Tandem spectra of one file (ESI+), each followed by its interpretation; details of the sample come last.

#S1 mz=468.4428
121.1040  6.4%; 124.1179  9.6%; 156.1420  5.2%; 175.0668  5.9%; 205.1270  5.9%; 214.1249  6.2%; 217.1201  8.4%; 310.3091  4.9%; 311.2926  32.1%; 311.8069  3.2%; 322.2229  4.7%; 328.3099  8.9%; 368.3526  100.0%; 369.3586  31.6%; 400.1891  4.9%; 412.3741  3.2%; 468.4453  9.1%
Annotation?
Ion formula C29H58NO3+; adduct and structure open. Retention time: 6.4 min.
Assigned peaks: m/z 310.3091 C20H40NO+; m/z 311.2926 C20H39O2+; m/z 368.3526 C23H46NO2+; m/z 468.4453 C29H58NO3+ (precursor)

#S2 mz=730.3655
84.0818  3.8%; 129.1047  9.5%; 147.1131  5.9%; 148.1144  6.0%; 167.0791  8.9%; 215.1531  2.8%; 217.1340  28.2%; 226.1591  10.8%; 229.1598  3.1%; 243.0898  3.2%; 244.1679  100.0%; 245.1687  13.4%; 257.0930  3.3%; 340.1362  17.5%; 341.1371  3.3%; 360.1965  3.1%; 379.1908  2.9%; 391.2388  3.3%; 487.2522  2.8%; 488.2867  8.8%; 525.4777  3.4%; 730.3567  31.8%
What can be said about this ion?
Likely formula C35H51N7O8S ([M+H]+, ion C35H52N7O8S+). Class: Polypeptides. Retention time: 2.6 min.
Possible structures for C35H51N7O8S [M+H]+ (probability): CSCCC(NC(=O)C1CCC(=O)N1)C(=O)N1CCCC1C(=O)NC(Cc1ccccc1)C(=O)N1CCCC1C(=O)NC(CCCCN)C(=O)O (in silico): 22%; none of these: 78%
Assigned peaks: m/z 147.1131 C6H15N2O2+; m/z 148.1144 C7H18NS+; m/z 217.1340 C13H17N2O+; m/z 226.1591 C16H20N+; m/z 730.3567 C35H52N7O8S+ (precursor)

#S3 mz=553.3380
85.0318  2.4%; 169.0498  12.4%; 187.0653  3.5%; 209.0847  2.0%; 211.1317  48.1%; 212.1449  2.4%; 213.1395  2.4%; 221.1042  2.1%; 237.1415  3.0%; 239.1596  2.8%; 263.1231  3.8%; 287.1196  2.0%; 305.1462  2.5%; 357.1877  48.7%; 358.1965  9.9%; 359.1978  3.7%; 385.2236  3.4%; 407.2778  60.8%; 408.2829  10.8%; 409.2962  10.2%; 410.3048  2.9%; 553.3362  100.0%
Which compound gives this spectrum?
Likely formula C28H50O9 ([M+Na]+, ion C28H50NaO9+). Class: Fatty Acyls. Retention time: 5.5 min.
Possible structures for C28H50O9 [M+Na]+ (probability): CCCCCCC=CCC(CC(=O)OC(CCCCCCC)CC(=O)O)OC1OC(C)C(O)C(O)C1O: 12%; CCCCCCCC=CC(CC(=O)O)OC(=O)CC(CCCCCCC)OC1OC(C)C(O)C(O)C1O (in silico): 11%; none of these: 77%
Assigned peaks: m/z 169.0498 C8H9O4+; m/z 239.1596 C12H24NaO3+; m/z 263.1231 C13H20NaO4+; m/z 407.2778 C22H40NaO5+; m/z 553.3362 C28H50NaO9+ (precursor)

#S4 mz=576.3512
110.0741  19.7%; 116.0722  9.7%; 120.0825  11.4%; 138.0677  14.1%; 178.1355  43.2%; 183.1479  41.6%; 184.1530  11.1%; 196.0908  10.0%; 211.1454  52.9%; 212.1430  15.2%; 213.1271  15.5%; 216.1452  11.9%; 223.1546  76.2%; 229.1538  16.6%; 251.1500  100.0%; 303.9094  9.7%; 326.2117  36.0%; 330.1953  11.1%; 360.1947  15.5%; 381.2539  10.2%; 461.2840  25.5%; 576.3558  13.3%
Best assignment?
Likely formula C28H45N7O6 ([M+H]+, ion C28H46N7O6+). Class: Polypeptides. Retention time: 2.6 min.
Possible structures for C28H45N7O6 [M+H]+ (probability): CC(C)CC(NC(=O)C1CCCN1C(=O)C(CC(C)C)NC(=O)C(N)Cc1cnc[nH]1)C(=O)N1CCCC1C(=O)O: 13%; CCC(C)C(NC(=O)C1CCCN1C(=O)C(NC(=O)C(N)Cc1cnc[nH]1)C(C)CC)C(=O)N1CCCC1C(=O)O (in silico): 4%; CCC(C)C(NC(=O)C(N)Cc1cnc[nH]1)C(=O)N1CCCC1C(=O)NC(CC(C)C)C(=O)N1CCCC1C(=O)O (in silico): 3%; none of these: 80%
Assigned peaks: m/z 116.0722 C5H10NO2+; m/z 120.0825 C8H10N+; m/z 211.1454 C11H19N2O2+; m/z 212.1430 C15H18N+; m/z 213.1271 C15H17O+; m/z 216.1452 C8H18N5O2+; m/z 229.1538 C11H21N2O3+; m/z 330.1953 C17H24N5O2+; m/z 461.2840 C23H37N6O4+; m/z 576.3558 C28H46N7O6+ (precursor)

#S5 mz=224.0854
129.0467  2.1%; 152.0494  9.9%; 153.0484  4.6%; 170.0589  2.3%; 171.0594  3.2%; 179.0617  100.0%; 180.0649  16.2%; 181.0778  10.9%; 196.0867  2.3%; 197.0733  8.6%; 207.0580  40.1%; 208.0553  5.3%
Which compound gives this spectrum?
Best structure, with high confidence: phenazine-1-carboxamide, NC(=O)c1cccc2nc3ccccc3nc12 (C13H9N3O, [M+H]+). Class: Diazanaphthalenes. Retention time: 3.0 min.
Possible structures for C13H9N3O [M+H]+ (probability): phenazine-1-carboxamide, NC(=O)c1cccc2nc3ccccc3nc12: 94%; none of these: 6%
Assigned peaks: m/z 152.0494 C11H6N+; m/z 179.0617 C12H7N2+; m/z 181.0778 C12H9N2+

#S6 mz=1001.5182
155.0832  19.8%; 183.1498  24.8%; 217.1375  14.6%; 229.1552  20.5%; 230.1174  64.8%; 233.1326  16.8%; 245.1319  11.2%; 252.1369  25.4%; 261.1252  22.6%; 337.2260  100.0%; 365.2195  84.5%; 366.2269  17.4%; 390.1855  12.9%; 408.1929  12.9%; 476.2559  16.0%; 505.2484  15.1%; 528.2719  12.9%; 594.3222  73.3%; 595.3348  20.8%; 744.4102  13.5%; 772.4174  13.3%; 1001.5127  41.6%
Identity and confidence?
Likely formula C50H68N10O12 ([M+H]+, ion C50H69N10O12+). Retention time: 2.8 min.
Possible structures for C50H68N10O12 [M+H]+ (probability): CCC(C)C(NC(=O)C1CCCN1C(=O)CNC(=O)C1CCCN1C(=O)C(Cc1ccccc1)NC(=O)C1CCCN1C(=O)C(N)Cc1ccc(O)cc1)C(=O)N1CCCC1C(=O)NC(CC(N)=O)C(=O)O: 48%; none of these: 52%
Assigned peaks: m/z 155.0832 C7H11N2O2+; m/z 183.1498 C10H19N2O+; m/z 229.1552 C11H21N2O3+; m/z 233.1326 C18H17+; m/z 1001.5127 C50H69N10O12+ (precursor)

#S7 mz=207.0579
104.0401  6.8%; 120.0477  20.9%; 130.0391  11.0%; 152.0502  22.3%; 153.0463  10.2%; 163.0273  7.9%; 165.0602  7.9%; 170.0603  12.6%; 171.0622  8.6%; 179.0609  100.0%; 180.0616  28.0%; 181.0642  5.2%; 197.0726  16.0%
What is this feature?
Ion formula C13H7N2O+; adduct and structure open. Retention time: 3.3 min.
Possible structures for C13H8N2O2 [M+H-H2O]+ (probability): phenazine-1-carboxylic acid, O=C(O)c1cccc2nc3ccccc3nc12: 16%; none of these: 84%
Assigned peaks: m/z 152.0502 C11H6N+; m/z 179.0609 C12H7N2+

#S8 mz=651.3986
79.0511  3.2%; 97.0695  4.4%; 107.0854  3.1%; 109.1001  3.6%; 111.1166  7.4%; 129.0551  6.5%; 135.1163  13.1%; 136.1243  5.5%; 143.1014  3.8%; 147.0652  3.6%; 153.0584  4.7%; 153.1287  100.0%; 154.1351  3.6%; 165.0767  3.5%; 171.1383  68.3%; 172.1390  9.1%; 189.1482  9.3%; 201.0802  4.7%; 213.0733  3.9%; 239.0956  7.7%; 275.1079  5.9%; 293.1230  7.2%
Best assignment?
Ion formula C32H59O13+; adduct and structure open. Class: Fatty Acyls. Retention time: 4.7 min.
Assigned peaks: m/z 111.1166 C8H15+; m/z 129.0551 C6H9O3+; m/z 135.1163 C10H15+; m/z 153.1287 C10H17O+; m/z 171.1383 C10H19O2+; m/z 189.1482 C10H21O3+; m/z 275.1079 C19H15O2+; m/z 293.1230 C12H21O8+

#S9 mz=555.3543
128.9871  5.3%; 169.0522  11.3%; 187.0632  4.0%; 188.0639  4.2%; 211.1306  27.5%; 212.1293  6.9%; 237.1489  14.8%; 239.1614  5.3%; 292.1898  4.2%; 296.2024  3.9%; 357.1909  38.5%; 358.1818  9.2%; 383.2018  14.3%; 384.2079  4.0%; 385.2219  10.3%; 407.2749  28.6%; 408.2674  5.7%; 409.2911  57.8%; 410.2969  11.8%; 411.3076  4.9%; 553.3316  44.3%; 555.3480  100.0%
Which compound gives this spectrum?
Likely formula C28H52O9 ([M+Na]+, ion C28H52NaO9+). Class: Fatty Acyls. Retention time: 5.6 min.
Possible structures for C28H52O9 [M+Na]+ (probability): CCCCCCCCCC(CC(=O)O)OC(=O)CC(CCCCCCC)OC1OC(C)C(O)C(O)C1O: 44%; CCCCCCCCCC(CC(=O)OC(CCCCCCC)CC(=O)O)OC1OC(C)C(O)C(O)C1O: 11%; none of these: 45%
Assigned peaks: m/z 237.1489 C14H21O3+; m/z 383.2018 C18H32NaO7+; m/z 407.2749 C22H40NaO5+; m/z 409.2911 C22H42NaO5+; m/z 555.3480 C28H52NaO9+ (precursor)

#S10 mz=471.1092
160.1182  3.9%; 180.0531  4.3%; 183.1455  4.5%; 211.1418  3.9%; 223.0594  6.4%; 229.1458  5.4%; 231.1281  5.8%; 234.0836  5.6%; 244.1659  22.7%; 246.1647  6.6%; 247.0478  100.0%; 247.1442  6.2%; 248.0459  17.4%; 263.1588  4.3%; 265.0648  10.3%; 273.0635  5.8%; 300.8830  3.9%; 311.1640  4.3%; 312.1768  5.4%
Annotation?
Ion formula C26H16N4NaO4+; adduct and structure open. Retention time: 3.3 min.
Assigned peaks: m/z 180.0531 C9H7N3Na+

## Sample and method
Organism: Pseudomonas aeruginosa
MS platform: microTOF LC
Genotype: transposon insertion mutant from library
Strain: PA14
Extract: ethyl acetate/methanol
Data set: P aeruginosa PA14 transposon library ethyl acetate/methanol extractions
